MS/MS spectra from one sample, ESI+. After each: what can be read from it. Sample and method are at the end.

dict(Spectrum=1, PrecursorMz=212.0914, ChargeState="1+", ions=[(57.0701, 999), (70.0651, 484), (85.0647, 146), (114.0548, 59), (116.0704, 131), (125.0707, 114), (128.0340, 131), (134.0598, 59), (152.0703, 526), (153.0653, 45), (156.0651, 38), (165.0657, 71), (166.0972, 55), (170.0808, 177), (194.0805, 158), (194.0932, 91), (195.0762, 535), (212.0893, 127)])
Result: Ion formula C10H14NO4+; adduct and structure open. Estimated probability 0.99. RT 26 s.
Peaks: 57.0701 C4H9+ | 70.0651 C4H8N+ | 85.0647 C5H9O+ | 114.0548 C5H8NO2+ loss of C5H6O2 | 116.0704 C5H10NO2+ loss of C5H4O2 | 128.0340 C5H6NO3+ loss of C5H8O | 134.0598 C8H8NO+ loss of C2H6O3 | 152.0703 C8H10NO2+ loss of C2H4O2 | 170.0808 C8H12NO3+ loss of C2H2O | 194.0805 C10H12NO3+ loss of H2O | 212.0893 precursor

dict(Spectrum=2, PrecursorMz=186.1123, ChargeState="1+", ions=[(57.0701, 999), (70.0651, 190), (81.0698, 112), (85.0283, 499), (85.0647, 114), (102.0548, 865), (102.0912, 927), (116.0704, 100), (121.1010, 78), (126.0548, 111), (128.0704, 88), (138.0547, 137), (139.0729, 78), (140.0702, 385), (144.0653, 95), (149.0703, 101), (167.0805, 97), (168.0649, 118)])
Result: Ion formula C9H16NO3+; adduct and structure open. Estimated probability 0.99. RT 26 s.
Peaks: 57.0701 C4H9+ | 70.0651 C4H8N+ | 81.0698 C6H9+ | 85.0283 C4H5O2+ | 85.0647 C5H9O+ | 102.0548 C4H8NO2+ loss of C5H8O | 102.0912 C5H12NO+ loss of C4H4O2 | 116.0704 C5H10NO2+ loss of C4H6O | 126.0548 C6H8NO2+ loss of C3H8O | 128.0704 C6H10NO2+ loss of C3H6O | 138.0547 C7H8NO2+ loss of C2H8O | 140.0702 C7H10NO2+ loss of C2H6O | 144.0653 C6H10NO3+ loss of C3H6

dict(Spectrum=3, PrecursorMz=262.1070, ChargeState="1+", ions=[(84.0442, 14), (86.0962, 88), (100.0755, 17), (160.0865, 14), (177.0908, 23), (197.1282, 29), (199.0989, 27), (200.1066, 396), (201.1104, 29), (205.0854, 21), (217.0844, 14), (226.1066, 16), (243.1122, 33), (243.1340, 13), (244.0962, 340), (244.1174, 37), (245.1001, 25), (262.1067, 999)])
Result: C14H16NO4+; most likely C14H15NO4 as [M+H]+. No structure assigned. Estimated probability 0.71. RT 34 s.
Peaks: 100.0755 C5H10NO+ | 177.0908 C11H13O2+ loss of C3H3NO2 | 200.1066 C13H14NO+ loss of CH2O3 | 205.0854 C12H13O3+ loss of C2H3NO | 244.0962 C14H14NO3+ loss of H2O | 262.1067 precursor

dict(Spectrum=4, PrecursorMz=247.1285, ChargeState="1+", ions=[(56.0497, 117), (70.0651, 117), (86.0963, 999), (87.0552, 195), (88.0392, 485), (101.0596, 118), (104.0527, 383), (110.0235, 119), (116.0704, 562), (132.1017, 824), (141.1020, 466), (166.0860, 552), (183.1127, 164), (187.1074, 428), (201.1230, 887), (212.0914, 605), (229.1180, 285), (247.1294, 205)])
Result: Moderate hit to aspartylleucine, CC(C)CC(NC(=O)C(N)CC(=O)O)C(=O)O; C10H18N2O5 as [M+H]+. The formula is firmer than the structure. RT 36 s.
Peaks: 56.0497 C3H6N+ | 70.0651 C4H8N+ | 86.0963 C5H12N+ | 87.0552 C3H7N2O+ | 88.0392 C3H6NO2+ | 110.0235 C5H4NO2+ | 116.0704 C5H10NO2+ | 132.1017 C6H14NO2+ | 141.1020 C7H13N2O+ | 166.0860 C9H12NO2+ loss of CH7NO3 | 183.1127 C9H15N2O2+ loss of CH2O2 + H2O | 187.1074 C8H15N2O3+ loss of C2H4O2 | 201.1230 C9H17N2O3+ loss of CH2O2 | 212.0914 C10H14NO4+ loss of H2O + NH3 | 229.1180 C10H17N2O4+ loss of H2O | 247.1294 precursor

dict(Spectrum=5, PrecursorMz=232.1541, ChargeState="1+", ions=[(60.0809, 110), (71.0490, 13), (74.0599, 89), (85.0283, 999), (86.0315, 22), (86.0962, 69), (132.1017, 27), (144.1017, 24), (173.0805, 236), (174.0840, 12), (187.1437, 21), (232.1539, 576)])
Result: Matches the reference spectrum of CAR 4:0: C11H21NO4, ion [M+H]+. RT 38 s.
Peaks: 60.0809 C3H10N+ | 71.0490 C4H7O+ | 85.0283 C4H5O2+ | 144.1017 C7H14NO2+ loss of C4H8O2 | 173.0805 C8H13O4+ loss of C3H9N | 232.1539 precursor

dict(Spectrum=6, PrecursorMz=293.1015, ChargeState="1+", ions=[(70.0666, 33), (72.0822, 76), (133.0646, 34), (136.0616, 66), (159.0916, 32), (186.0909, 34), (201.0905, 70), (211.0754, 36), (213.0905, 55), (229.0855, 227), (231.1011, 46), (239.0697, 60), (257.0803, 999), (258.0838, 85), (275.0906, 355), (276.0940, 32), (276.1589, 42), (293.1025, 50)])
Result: [M+H]+ of C15H16O6. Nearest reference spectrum Altenuene, COc1cc(O)c2c(c1)C1=CC(O)C(O)CC1(C)OC2=O; the fit is partial, so an isomer is as likely. RT 38 s.
Peaks: 201.0905 C13H13O2+ loss of C2H4O4 | 211.0754 C14H11O2+ loss of CH6O4 | 213.0905 C14H13O2+ loss of CH4O4 | 229.0855 C14H13O3+ loss of CH2O2 + H2O | 231.1011 C14H15O3+ loss of CH2O3 | 239.0697 C15H11O3+ loss of 3 H2O | 257.0803 C15H13O4+ loss of 2 H2O | 275.0906 C15H15O5+ loss of H2O | 293.1025 precursor

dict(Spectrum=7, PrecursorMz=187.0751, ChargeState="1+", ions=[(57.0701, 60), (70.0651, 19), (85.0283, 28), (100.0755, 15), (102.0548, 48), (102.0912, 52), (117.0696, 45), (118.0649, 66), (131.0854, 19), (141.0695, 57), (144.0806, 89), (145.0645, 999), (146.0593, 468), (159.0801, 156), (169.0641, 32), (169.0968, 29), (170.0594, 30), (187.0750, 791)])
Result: Ion formula C12H11O2+; adduct and structure open. Estimated probability 1.00. RT 44 s.
Peaks: 117.0696 C9H9+ loss of C3H2O2 | 141.0695 C11H9+ loss of CH2O2 | 145.0645 C10H9O+ loss of C2H2O | 159.0801 C11H11O+ loss of CO | 187.0750 precursor

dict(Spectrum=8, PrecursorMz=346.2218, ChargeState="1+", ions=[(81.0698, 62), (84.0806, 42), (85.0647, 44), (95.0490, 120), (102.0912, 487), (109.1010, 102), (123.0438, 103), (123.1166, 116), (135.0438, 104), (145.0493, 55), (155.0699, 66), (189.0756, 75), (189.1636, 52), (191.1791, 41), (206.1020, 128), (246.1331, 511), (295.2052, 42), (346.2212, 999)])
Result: C17H32NO6+; most likely C17H31NO6 as [M+H]+. No structure assigned. Estimated probability 0.96. RT 45 s.
Possible structures for C17H31NO6 [M+H]+ (probability): CC1(C)CC(O)CC(C)(C)N1CCOC(=O)CCC(=O)OCCO (in silico), p=16% | COC(=O)CC(OCCN1C(C)(C)CC(O)CC1(C)C)C(=O)OC, p=3% | not listed, p=81%
Peaks: 81.0698 C6H9+ | 84.0806 C5H10N+ | 85.0647 C5H9O+ | 95.0490 C6H7O+ | 102.0912 C5H12NO+ | 109.1010 C8H13+ | 123.0438 C7H7O2+ | 123.1166 C9H15+ | 135.0438 C8H7O2+ | 145.0493 C6H9O4+ | 155.0699 C8H11O3+ | 189.0756 C8H13O5+ | 189.1636 C14H21+ | 191.1791 C14H23+ | 206.1020 C8H16NO5+ | 246.1331 C11H20NO5+ | 346.2212 precursor

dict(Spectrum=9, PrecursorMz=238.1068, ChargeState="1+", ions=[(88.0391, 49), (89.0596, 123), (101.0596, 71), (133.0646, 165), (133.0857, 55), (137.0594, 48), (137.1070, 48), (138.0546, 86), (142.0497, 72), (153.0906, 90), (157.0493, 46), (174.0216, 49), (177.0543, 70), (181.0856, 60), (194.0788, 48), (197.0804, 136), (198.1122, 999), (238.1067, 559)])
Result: Ion formula probably C12H16NO4+. Estimated probability 0.64. RT 46 s.
Peaks: 88.0391 C3H6NO2+ | 89.0596 C4H9O2+ | 101.0596 C5H9O2+ | 133.0646 C9H9O+ | 133.0857 C6H13O3+ | 137.0594 C8H9O2+ | 138.0546 C7H8NO2+ | 142.0497 C6H8NO3+ loss of C6H8O | 153.0906 C9H13O2+ loss of C3H3NO2 | 157.0493 C7H9O4+ loss of C5H7N | 177.0543 C10H9O3+ loss of C2H7NO | 181.0856 C10H13O3+ loss of C2H3NO | 197.0804 C10H13O4+ loss of C2H3N | 238.1067 precursor

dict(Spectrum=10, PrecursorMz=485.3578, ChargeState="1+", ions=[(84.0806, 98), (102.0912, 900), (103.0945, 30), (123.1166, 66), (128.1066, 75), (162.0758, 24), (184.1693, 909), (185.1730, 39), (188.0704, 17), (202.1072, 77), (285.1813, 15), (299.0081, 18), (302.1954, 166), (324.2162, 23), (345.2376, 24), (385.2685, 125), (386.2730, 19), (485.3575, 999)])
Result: C26H49N2O6+; most likely C26H48N2O6 as [M+H]+. No structure assigned. Estimated probability 0.98. RT 50 s.
Possible structures for C26H48N2O6 [M+H]+ (probability): CC1(C)CC(OC(=O)CCC(=O)OC2CC(C)(C)N(CCO)C(C)(C)C2)CC(C)(C)N1CCO, p=49% | CCON1C(C)(C)CC(OC(=O)CCC(=O)OC2CC(C)(C)N(OCC)C(C)(C)C2)CC1(C)C, p=5% | not listed, p=46%
Peaks: 84.0806 C5H10N+ | 102.0912 C5H12NO+ | 123.1166 C9H15+ | 128.1066 C7H14NO+ | 184.1693 C11H22NO+ | 202.1072 C9H16NO4+ | 302.1954 C15H28NO5+ | 385.2685 C20H37N2O5+ | 485.3575 precursor

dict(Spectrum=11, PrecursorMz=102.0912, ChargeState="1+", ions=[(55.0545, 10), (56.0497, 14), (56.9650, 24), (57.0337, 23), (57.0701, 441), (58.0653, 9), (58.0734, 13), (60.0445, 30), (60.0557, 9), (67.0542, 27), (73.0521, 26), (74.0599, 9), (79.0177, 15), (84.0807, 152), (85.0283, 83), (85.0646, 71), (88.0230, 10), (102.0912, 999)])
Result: Ion formula C5H12NO+; adduct and structure open. Estimated probability 1.00. RT 52 s.
Peaks: 57.0337 C3H5O+ loss of C2H7N | 57.0701 C4H9+ loss of CH3NO | 60.0445 C2H6NO+ loss of C3H6 | 67.0542 C5H7+ loss of H2O + NH3 | 84.0807 C5H10N+ loss of H2O | 85.0646 C5H9O+ loss of NH3 | 102.0912 precursor

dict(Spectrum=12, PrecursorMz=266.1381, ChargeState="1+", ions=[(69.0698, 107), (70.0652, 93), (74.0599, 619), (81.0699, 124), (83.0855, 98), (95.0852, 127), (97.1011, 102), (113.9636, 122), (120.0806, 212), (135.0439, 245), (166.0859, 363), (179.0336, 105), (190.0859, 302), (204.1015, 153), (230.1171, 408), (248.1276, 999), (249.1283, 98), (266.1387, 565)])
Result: Ion formula C14H20NO4+; adduct and structure open. Estimated probability 0.97. RT 54 s.
Peaks: 69.0698 C5H9+ | 70.0652 C4H8N+ | 74.0599 C3H8NO+ | 81.0699 C6H9+ | 83.0855 C6H11+ | 95.0852 C7H11+ | 97.1011 C7H13+ | 120.0806 C8H10N+ | 135.0439 C8H7O2+ | 166.0859 C9H12NO2+ | 179.0336 C9H7O4+ loss of C5H13N | 190.0859 C11H12NO2+ loss of C3H8O2 | 204.1015 C12H14NO2+ loss of C2H6O2 | 230.1171 C14H16NO2+ loss of 2 H2O | 248.1276 C14H18NO3+ loss of H2O | 266.1387 precursor

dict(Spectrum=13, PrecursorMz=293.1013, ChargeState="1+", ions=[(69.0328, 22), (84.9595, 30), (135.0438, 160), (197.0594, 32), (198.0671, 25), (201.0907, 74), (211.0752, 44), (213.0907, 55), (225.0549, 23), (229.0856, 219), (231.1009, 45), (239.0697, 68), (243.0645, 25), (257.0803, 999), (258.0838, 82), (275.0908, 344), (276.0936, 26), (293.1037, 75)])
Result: Level 3: C15H16O6 | [M+H]+ | Altenuene or isomer | COc1cc(O)c2c(c1)C1=CC(O)C(O)CC1(C)OC2=O. RT 59 s.
Peaks: 69.0328 C4H5O+ | 197.0594 C13H9O2+ loss of C2H8O4 | 201.0907 C13H13O2+ loss of C2H4O4 | 211.0752 C14H11O2+ loss of CH6O4 | 213.0907 C14H13O2+ loss of CH4O4 | 225.0549 C14H9O3+ loss of CH8O3 | 229.0856 C14H13O3+ loss of CH2O2 + H2O | 231.1009 C14H15O3+ loss of CH2O3 | 239.0697 C15H11O3+ loss of 3 H2O | 257.0803 C15H13O4+ loss of 2 H2O | 275.0908 C15H15O5+ loss of H2O | 293.1037 precursor

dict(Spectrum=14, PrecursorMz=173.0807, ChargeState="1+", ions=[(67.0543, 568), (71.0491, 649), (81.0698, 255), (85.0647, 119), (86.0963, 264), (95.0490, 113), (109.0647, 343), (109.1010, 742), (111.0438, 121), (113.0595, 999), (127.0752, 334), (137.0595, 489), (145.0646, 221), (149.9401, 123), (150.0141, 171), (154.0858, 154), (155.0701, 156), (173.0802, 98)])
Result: Formula only (level 4): ion C8H13O4+; adduct uncertain. RT 65 s.
Peaks: 67.0543 C5H7+ | 71.0491 C4H7O+ | 81.0698 C6H9+ loss of C2H4O4 | 85.0647 C5H9O+ loss of C3H4O3 | 95.0490 C6H7O+ loss of C2H6O3 | 109.0647 C7H9O+ loss of CH2O2 + H2O | 111.0438 C6H7O2+ loss of C2H6O2 | 113.0595 C6H9O2+ loss of C2H4O2 | 127.0752 C7H11O2+ loss of CH2O2 | 137.0595 C8H9O2+ loss of 2 H2O | 155.0701 C8H11O3+ loss of H2O | 173.0802 precursor

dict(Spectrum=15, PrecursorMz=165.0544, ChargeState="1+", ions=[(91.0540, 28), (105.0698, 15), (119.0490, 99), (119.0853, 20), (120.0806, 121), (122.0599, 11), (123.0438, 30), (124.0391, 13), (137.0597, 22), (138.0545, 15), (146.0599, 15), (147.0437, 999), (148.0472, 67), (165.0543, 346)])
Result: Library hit: p-coumaric acid; C9H8O3; [M+H]+; O=C(O)C=Cc1ccc(O)cc1. Stereochemistry is not determined. RT 66 s.
Peaks: 91.0540 C7H7+ benzyl/tropylium | 119.0490 C8H7O+ loss of CH2O2 | 123.0438 C7H7O2+ loss of C2H2O | 147.0437 C9H7O2+ coumaroyl acylium | 165.0543 precursor

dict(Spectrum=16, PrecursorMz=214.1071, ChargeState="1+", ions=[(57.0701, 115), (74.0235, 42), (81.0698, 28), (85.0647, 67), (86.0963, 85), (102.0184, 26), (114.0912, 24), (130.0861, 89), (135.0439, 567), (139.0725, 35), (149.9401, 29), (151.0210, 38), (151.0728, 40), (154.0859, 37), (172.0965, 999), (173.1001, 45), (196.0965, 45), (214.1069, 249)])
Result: C10H16NO4+; most likely C10H15NO4 as [M+H]+. No structure assigned. Estimated probability 0.75. RT 69 s.
Peaks: 57.0701 C4H9+ | 74.0235 C2H4NO2+ | 85.0647 C5H9O+ | 86.0963 C5H12N+ | 130.0861 C6H12NO2+ loss of C4H4O2 | 135.0439 C8H7O2+ loss of C2H9NO2 | 172.0965 C8H14NO3+ loss of C2H2O | 196.0965 C10H14NO3+ loss of H2O | 214.1069 precursor

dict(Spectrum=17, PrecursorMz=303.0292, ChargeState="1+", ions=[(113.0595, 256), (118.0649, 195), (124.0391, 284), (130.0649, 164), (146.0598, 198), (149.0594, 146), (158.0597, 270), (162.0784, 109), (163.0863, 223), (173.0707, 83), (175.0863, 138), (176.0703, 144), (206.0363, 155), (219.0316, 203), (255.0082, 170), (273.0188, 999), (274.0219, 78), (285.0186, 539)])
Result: C12H13Cl2N2O3+; most likely C12H12Cl2N2O3 as [M+H]+. No structure assigned. Estimated probability 0.92. RT 69 s.
Peaks: 113.0595 C6H9O2+ | 118.0649 C8H8N+ | 124.0391 C6H6NO2+ | 130.0649 C9H8N+ | 146.0598 C9H8NO+ | 149.0594 C9H9O2+ | 158.0597 C10H8NO+ | 162.0784 C9H10N2O+• | 163.0863 C9H11N2O+ | 173.0707 C10H9N2O+ | 175.0863 C10H11N2O+ | 176.0703 C10H10NO2+ | 206.0363 C11H9ClNO+ loss of CH4ClNO2 | 219.0316 C11H8ClN2O+ loss of CH5ClO2 | 255.0082 C11H9Cl2N2O+ loss of CH4O2 | 273.0188 C11H11Cl2N2O2+ loss of CH2O | 285.0186 C12H11Cl2N2O2+ loss of H2O

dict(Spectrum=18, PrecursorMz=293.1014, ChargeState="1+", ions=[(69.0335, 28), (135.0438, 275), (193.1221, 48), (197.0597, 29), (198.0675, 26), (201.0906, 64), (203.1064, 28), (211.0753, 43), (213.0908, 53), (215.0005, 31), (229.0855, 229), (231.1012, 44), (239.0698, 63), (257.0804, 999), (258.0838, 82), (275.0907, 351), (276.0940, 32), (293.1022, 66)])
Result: Level 3: C15H16O6 | [M+H]+ | Altenuene or isomer | COc1cc(O)c2c(c1)C1=CC(O)C(O)CC1(C)OC2=O. RT 69 s.
Peaks: 69.0335 C4H5O+ | 197.0597 C13H9O2+ loss of C2H8O4 | 201.0906 C13H13O2+ loss of C2H4O4 | 203.1064 C13H15O2+ loss of C2H2O4 | 211.0753 C14H11O2+ loss of CH6O4 | 213.0908 C14H13O2+ loss of CH4O4 | 229.0855 C14H13O3+ loss of CH2O2 + H2O | 231.1012 C14H15O3+ loss of CH2O3 | 239.0698 C15H11O3+ loss of 3 H2O | 257.0804 C15H13O4+ loss of 2 H2O | 275.0907 C15H15O5+ loss of H2O | 293.1022 precursor

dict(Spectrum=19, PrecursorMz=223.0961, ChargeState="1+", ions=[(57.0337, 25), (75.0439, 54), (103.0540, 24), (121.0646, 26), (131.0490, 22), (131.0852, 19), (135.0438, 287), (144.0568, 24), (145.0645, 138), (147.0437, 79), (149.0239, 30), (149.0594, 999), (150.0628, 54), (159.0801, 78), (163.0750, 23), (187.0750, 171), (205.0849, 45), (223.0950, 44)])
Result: Ion formula C12H15O4+; adduct and structure open. Estimated probability 1.00. RT 72 s.
Peaks: 75.0439 C3H7O2+ | 135.0438 C8H7O2+ loss of C4H8O2 | 145.0645 C10H9O+ loss of C2H6O3 | 147.0437 C9H7O2+ loss of C3H8O2 | 149.0594 C9H9O2+ loss of C3H6O2 | 159.0801 C11H11O+ loss of CH2O2 + H2O | 187.0750 C12H11O2+ loss of 2 H2O | 205.0849 C12H13O3+ loss of H2O | 223.0950 precursor

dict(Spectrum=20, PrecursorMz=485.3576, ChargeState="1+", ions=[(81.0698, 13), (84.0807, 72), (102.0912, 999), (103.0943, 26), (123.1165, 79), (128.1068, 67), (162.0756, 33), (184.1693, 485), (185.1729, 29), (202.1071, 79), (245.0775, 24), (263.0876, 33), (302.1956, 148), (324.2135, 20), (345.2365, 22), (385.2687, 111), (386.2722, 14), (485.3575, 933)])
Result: C26H49N2O6+; most likely C26H48N2O6 as [M+H]+. No structure assigned. Class: Piperidines. Estimated probability 0.98. RT 73 s.
Possible structures for C26H48N2O6 [M+H]+ (probability): CC1(C)CC(OC(=O)CCC(=O)OC2CC(C)(C)N(CCO)C(C)(C)C2)CC(C)(C)N1CCO, p=49% | CCON1C(C)(C)CC(OC(=O)CCC(=O)OC2CC(C)(C)N(OCC)C(C)(C)C2)CC1(C)C, p=5% | not listed, p=46%
Peaks: 84.0807 C5H10N+ | 102.0912 C5H12NO+ | 123.1165 C9H15+ | 128.1068 C7H14NO+ | 184.1693 C11H22NO+ | 202.1071 C9H16NO4+ | 302.1956 C15H28NO5+ | 385.2687 C20H37N2O5+ | 485.3575 precursor

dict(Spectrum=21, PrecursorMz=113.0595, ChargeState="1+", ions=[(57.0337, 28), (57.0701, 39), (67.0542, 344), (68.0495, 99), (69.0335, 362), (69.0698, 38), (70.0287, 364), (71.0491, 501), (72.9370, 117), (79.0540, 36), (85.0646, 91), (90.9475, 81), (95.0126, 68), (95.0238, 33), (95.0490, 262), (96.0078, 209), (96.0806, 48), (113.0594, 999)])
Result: Ion formula C6H9O2+; adduct and structure open. Estimated probability 1.00. RT 75 s.
Possible structures for C6H10O3 [M+H-H2O]+ (probability): (Hydroxyethyl)methacrylate, C=C(C)C(=O)OCCO, p=14% | not listed, p=86%
Peaks: 57.0337 C3H5O+ loss of C3H4O | 57.0701 C4H9+ loss of C2O2 | 67.0542 C5H7+ loss of CH2O2 | 69.0335 C4H5O+ loss of C2H4O | 69.0698 C5H9+ loss of CO2 | 71.0491 C4H7O+ loss of C2H2O | 85.0646 C5H9O+ loss of CO | 95.0490 C6H7O+ loss of H2O | 113.0594 precursor

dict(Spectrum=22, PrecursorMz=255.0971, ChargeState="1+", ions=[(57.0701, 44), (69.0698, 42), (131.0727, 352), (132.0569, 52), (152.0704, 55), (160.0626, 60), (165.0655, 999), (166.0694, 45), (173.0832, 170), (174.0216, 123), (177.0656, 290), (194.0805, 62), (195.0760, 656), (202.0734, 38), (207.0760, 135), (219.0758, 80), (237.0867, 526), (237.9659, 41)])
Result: Ion formula C11H15N2O5+; adduct and structure open. Estimated probability 1.00. RT 77 s.
Peaks: 57.0701 C4H9+ | 69.0698 C5H9+ | 131.0727 C9H9N+• | 152.0704 C8H10NO2+ | 165.0655 C8H9N2O2+ loss of C3H6O3 | 177.0656 C9H9N2O2+ loss of C2H6O3 | 194.0805 C10H12NO3+ loss of CH3NO2 | 195.0760 C9H11N2O3+ loss of C2H4O2 | 207.0760 C10H11N2O3+ loss of CH4O2 | 219.0758 C11H11N2O3+ loss of 2 H2O | 237.0867 C11H13N2O4+ loss of H2O

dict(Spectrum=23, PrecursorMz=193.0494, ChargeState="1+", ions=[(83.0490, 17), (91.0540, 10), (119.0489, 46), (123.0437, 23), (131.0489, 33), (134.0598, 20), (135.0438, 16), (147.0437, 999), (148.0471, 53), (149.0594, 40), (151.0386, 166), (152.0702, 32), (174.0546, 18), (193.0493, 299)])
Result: C10H9O4+; most likely C10H8O4 as [M+H]+. No structure assigned. Estimated probability 0.86. RT 77 s.
Peaks: 119.0489 C8H7O+ loss of C2H2O3 | 147.0437 C9H7O2+ loss of CH2O2 | 149.0594 C9H9O2+ loss of CO2 | 151.0386 C8H7O3+ loss of C2H2O | 193.0493 precursor

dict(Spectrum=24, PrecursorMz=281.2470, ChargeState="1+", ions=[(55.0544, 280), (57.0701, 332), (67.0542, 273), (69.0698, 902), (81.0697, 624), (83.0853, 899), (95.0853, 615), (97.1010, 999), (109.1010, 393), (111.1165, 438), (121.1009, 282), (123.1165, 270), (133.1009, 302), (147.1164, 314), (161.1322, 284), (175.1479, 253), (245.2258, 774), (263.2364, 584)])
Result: FA 18:2, C18H32O2, [M+H]+ (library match). The chain is known only by its carbons and double bonds. RT 78 s.
Peaks: 57.0701 C4H9+ | 67.0542 C5H7+ | 69.0698 C5H9+ | 81.0697 C6H9+ | 83.0853 C6H11+ | 95.0853 C7H11+ | 97.1010 C7H13+ | 109.1010 C8H13+ | 111.1165 C8H15+ | 123.1165 C9H15+ | 133.1009 C10H13+ | 147.1164 C11H15+ | 245.2258 C18H29+ loss of 2 H2O | 263.2364 C18H31O+ loss of H2O

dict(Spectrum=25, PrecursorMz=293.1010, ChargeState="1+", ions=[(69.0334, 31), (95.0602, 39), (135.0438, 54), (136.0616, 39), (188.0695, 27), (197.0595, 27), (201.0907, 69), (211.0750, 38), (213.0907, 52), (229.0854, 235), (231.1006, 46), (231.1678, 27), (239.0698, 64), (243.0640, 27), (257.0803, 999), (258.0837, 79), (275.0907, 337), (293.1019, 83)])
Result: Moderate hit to Altenuene, COc1cc(O)c2c(c1)C1=CC(O)C(O)CC1(C)OC2=O; C15H16O6 as [M+H]+. The formula is firmer than the structure. RT 80 s.
Peaks: 69.0334 C4H5O+ | 197.0595 C13H9O2+ loss of C2H8O4 | 201.0907 C13H13O2+ loss of C2H4O4 | 211.0750 C14H11O2+ loss of CH6O4 | 213.0907 C14H13O2+ loss of CH4O4 | 229.0854 C14H13O3+ loss of CH2O2 + H2O | 231.1006 C14H15O3+ loss of CH2O3 | 239.0698 C15H11O3+ loss of 3 H2O | 257.0803 C15H13O4+ loss of 2 H2O | 275.0907 C15H15O5+ loss of H2O | 293.1019 precursor

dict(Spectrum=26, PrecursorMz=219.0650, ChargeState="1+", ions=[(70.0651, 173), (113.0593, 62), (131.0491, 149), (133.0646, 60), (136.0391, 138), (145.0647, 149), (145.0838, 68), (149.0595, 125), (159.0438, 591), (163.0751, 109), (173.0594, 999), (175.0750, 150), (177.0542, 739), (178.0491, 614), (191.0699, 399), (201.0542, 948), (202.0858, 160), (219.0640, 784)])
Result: Level 4: C12H10O4 | [M+H]+. RT 80 s.
Peaks: 131.0491 C9H7O+ loss of C3H4O3 | 133.0646 C9H9O+ loss of C3H2O3 | 145.0647 C10H9O+ loss of C2H2O3 | 149.0595 C9H9O2+ loss of C3H2O2 | 159.0438 C10H7O2+ loss of C2H4O2 | 163.0751 C10H11O2+ loss of C2O2 | 173.0594 C11H9O2+ loss of CH2O2 | 175.0750 C11H11O2+ loss of CO2 | 177.0542 C10H9O3+ loss of C2H2O | 191.0699 C11H11O3+ loss of CO | 201.0542 C12H9O3+ loss of H2O | 219.0640 precursor

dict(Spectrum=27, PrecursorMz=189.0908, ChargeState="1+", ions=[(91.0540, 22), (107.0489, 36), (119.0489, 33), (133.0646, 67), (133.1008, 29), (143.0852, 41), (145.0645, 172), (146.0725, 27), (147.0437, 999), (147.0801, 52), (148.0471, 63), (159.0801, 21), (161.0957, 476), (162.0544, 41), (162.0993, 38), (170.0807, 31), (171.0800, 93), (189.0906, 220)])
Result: Ion formula C12H13O2+; adduct and structure open. Estimated probability 1.00. RT 82 s.
Peaks: 133.0646 C9H9O+ loss of C3H4O | 143.0852 C11H11+ loss of CH2O2 | 145.0645 C10H9O+ loss of C2H4O | 147.0437 C9H7O2+ loss of C3H6 | 147.0801 C10H11O+ loss of C2H2O | 161.0957 C11H13O+ loss of CO | 171.0800 C12H11O+ loss of H2O | 189.0906 precursor

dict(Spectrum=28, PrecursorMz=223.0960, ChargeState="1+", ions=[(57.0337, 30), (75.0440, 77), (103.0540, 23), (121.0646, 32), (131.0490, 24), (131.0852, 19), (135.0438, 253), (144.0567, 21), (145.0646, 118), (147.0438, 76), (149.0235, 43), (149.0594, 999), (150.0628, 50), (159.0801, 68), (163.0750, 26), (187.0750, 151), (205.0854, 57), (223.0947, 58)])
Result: Ion formula C12H15O4+; adduct and structure open. Estimated probability 1.00. RT 83 s.
Peaks: 75.0440 C3H7O2+ | 135.0438 C8H7O2+ loss of C4H8O2 | 145.0646 C10H9O+ loss of C2H6O3 | 147.0438 C9H7O2+ loss of C3H8O2 | 149.0235 C8H5O3+ loss of C4H10O | 149.0594 C9H9O2+ loss of C3H6O2 | 159.0801 C11H11O+ loss of CH2O2 + H2O | 187.0750 C12H11O2+ loss of 2 H2O | 205.0854 C12H13O3+ loss of H2O | 223.0947 precursor

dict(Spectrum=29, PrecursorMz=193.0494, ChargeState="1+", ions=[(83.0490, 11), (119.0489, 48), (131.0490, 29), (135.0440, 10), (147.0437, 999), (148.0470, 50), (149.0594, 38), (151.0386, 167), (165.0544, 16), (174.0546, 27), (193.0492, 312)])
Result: C10H9O4+; most likely C10H8O4 as [M+H]+. No structure assigned. Estimated probability 0.86. RT 88 s.
Peaks: 119.0489 C8H7O+ loss of C2H2O3 | 147.0437 C9H7O2+ loss of CH2O2 | 151.0386 C8H7O3+ loss of C2H2O | 193.0492 precursor

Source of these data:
Organism: Alternaria
Instrument: Q Exactive
Time: 3 weeks
Method: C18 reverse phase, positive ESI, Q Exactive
Material: fungal culture extract
Extract: ethyl acetate
Title: Chemical and Genetic Fungal Diversity
Keywords: LCMS, ALTERNARIA
